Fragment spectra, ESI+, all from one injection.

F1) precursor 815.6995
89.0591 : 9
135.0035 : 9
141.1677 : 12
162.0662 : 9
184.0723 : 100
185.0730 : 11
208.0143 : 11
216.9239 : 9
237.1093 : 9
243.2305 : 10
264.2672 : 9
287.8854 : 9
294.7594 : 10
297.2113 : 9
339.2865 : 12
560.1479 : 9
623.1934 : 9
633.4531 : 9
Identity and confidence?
Lipid: SM 42:1;O2 (C47H95N2O6P, [M+H]+). It comes off at 8.2 min.
Assigned peaks: 264.2672 C18H34N+ | 243.2305 C15H31O2+ | 184.0723 C5H15NO4P+

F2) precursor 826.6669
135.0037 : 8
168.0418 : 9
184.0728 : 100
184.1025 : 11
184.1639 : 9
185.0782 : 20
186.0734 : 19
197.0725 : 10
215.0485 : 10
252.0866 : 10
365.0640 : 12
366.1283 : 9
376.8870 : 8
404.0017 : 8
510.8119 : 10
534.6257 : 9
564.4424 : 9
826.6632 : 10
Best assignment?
[M+H]+ of PC O-40:3, C48H92NO7P (rule-based lipid annotation). It comes off at 8.7 min.
Assigned peaks: 826.6632 precursor | 564.4424 C30H63NO6P+ | 184.0728 C5H15NO4P+ | 168.0418 C4H11NO4P+

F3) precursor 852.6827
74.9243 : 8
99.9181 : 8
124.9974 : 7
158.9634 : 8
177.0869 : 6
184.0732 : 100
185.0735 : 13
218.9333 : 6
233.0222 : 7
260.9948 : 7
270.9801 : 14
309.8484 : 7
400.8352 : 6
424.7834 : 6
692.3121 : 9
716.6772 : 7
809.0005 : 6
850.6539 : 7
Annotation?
[M+H]+ of PC O-42:4, C50H94NO7P (rule-based lipid annotation). It comes off at 8.8 min.
Assigned peaks: 184.0732 C5H15NO4P+

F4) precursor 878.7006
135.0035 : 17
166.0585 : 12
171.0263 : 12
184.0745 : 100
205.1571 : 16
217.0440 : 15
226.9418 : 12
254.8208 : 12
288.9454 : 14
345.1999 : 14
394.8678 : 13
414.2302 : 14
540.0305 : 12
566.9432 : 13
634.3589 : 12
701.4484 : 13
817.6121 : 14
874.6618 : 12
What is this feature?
ether phosphatidylcholine; PC O-44:5; C52H96NO7P; [M+H]+. It comes off at 8.8 min.

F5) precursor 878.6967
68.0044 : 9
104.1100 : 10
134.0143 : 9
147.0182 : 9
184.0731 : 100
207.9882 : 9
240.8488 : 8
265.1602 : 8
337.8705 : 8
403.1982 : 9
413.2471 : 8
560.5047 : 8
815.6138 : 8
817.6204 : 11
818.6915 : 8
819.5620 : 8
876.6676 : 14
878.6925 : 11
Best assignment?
Level 3: PC O-44:5 | C52H96NO7P | [M+H]+. It comes off at 8.9 min.
Assigned peaks: 878.6925 precursor | 560.5047 C36H66NO3+ | 265.1602 C19H21O+ | 184.0731 C5H15NO4P+

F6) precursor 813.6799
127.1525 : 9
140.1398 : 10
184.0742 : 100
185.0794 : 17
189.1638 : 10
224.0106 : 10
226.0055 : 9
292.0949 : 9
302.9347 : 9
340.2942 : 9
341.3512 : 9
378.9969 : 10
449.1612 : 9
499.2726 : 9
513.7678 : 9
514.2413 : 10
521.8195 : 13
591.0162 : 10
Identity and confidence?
Lipid: SM 42:2;O2 (C47H93N2O6P, [M+H]+). It comes off at 9.0 min.
Assigned peaks: 341.3512 C21H45N2O+ | 189.1638 C14H21+ | 184.0742 C5H15NO4P+

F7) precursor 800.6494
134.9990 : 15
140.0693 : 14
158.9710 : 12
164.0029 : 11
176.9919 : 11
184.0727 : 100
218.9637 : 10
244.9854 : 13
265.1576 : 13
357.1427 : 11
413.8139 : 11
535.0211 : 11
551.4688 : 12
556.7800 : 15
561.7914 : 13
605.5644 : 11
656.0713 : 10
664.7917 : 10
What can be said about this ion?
Lipid: PC O-38:2 (C46H90NO7P, [M+H]+). It comes off at 9.1 min.
Assigned peaks: 184.0727 C5H15NO4P+ | 158.9710 C4H2NO4P+•

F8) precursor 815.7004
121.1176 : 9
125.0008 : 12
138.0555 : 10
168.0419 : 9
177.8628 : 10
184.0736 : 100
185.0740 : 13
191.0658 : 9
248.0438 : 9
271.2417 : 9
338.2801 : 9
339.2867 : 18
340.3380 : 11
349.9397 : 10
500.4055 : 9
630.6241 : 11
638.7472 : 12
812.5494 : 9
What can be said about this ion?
Fragments are those of a sphingomyelin. Mass fits SM 42:1;O2, C47H95N2O6P, as [M+H]+. It comes off at 9.3 min.
Assigned peaks: 338.2801 C17H41NO3P+ | 271.2417 C20H31+ | 184.0736 C5H15NO4P+ | 168.0419 C4H11NO4P+ | 138.0555 C7H8NO2+ | 125.0008 C2H6O4P+

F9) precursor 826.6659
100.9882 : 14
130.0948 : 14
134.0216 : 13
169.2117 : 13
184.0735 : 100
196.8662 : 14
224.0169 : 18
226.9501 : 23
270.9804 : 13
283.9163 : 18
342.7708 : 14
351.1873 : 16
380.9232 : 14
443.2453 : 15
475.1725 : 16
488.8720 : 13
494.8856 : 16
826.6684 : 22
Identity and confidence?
ether phosphatidylcholine; PC O-40:3; C48H92NO7P; [M+H]+. It comes off at 9.8 min.
Assigned peaks: 826.6684 precursor | 184.0735 C5H15NO4P+

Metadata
Species: Homo sapiens
Instrument: maXis
Preparation in this study: Sputum thawed, extracted with ethyl acetate/methanol or ethanol, diluted in methanol with ampicillin standard; UPLC Kinetex C18 column, 0.1% formic acid water/acetonitrile gradient, Bruker maXis impact qTOF.
Sample metadata: method: C18 reversed-phase, positive ESI, maXis qTOF; material: mouth rinse
Project: Cross Sectional CF Sputum Samples
Accession: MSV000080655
